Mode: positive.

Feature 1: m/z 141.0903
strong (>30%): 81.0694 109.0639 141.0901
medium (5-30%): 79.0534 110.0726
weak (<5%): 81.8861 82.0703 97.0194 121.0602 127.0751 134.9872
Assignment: Ion formula C8H13O2+; adduct and structure open. Eluted at 4.6 min.
Annotated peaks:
m/z 79.0534 C6H7+
m/z 81.0694 C6H9+
m/z 109.0639 C7H9O+
m/z 141.0901 C8H13O2+ (precursor)

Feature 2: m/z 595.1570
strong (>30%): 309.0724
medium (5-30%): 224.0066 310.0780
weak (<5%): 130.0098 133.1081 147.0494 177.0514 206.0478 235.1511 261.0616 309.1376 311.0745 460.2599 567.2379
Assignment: Ion formula C32H28NaO10+; adduct and structure open. Likely class: Coumarins and derivatives. Eluted at 4.6 min.
Annotated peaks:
m/z 177.0514 C8H10NaO3+

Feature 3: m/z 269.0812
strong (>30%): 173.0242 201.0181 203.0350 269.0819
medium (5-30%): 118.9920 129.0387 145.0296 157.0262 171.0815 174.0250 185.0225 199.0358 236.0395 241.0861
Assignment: Ion formula C16H13O4+; adduct and structure open. Eluted at 4.7 min.
Annotated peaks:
m/z 203.0350 C11H7O4+
m/z 241.0861 C15H13O3+
m/z 269.0819 C16H13O4+ (precursor)
Possible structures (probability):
Heraclenol, CC(C)(O)C(O)COc1c2occc2cc2ccc(=O)oc12 as [M+H-2H2O]+ (0.22)
HY-N3480, C=C(C)C(O)COc1c2occc2cc2ccc(=O)oc12 as [M+H-H2O]+ (0.09)
Heraclenin, CC1(C)OC1COc1c2occc2cc2ccc(=O)oc12 as [M+H-H2O]+ (0.04)
not listed (0.65)

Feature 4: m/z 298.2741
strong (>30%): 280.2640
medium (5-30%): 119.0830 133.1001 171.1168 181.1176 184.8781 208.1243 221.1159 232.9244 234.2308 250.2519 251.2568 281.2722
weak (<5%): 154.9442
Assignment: Ion formula C18H36NO2+; adduct and structure open. Eluted at 6.2 min.
Annotated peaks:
m/z 133.1001 C10H13+
m/z 250.2519 C17H32N+
m/z 280.2640 C18H34NO+

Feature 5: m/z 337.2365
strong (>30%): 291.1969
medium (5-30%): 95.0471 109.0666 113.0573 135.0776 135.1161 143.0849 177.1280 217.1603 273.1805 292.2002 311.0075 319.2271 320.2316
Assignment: Ion formula C20H33O4+; adduct and structure open. Eluted at 7.2 min.
Annotated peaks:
m/z 135.1161 C10H15+
m/z 143.0849 C11H11+
m/z 177.1280 C12H17O+
m/z 291.1969 C18H27O3+
m/z 319.2271 C20H31O3+

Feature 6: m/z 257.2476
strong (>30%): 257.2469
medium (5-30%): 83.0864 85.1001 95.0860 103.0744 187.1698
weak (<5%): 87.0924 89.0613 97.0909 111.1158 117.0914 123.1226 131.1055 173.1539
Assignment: Ion formula C16H33O2+; adduct and structure open. Likely class: Fatty Acyls. Eluted at 10.1 min.
Annotated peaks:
m/z 83.0864 C6H11+
m/z 85.1001 C6H13+
m/z 95.0860 C7H11+
m/z 103.0744 C5H11O2+
m/z 111.1158 C8H15+
m/z 117.0914 C6H13O2+
m/z 131.1055 C7H15O2+
m/z 173.1539 C10H21O2+
m/z 187.1698 C11H23O2+
m/z 257.2469 C16H33O2+ (precursor)

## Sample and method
Source: Citrus medica
Acquired on: maXis 4G
Preparation in this study: Leaf tissue extracted with ethanol; LC-MS on a maXis 4G QTOF, plate-based runs with ethanol blanks and pooled QC injections.
Material: leaf
Extract: ethanol
Strain: Citron
Project: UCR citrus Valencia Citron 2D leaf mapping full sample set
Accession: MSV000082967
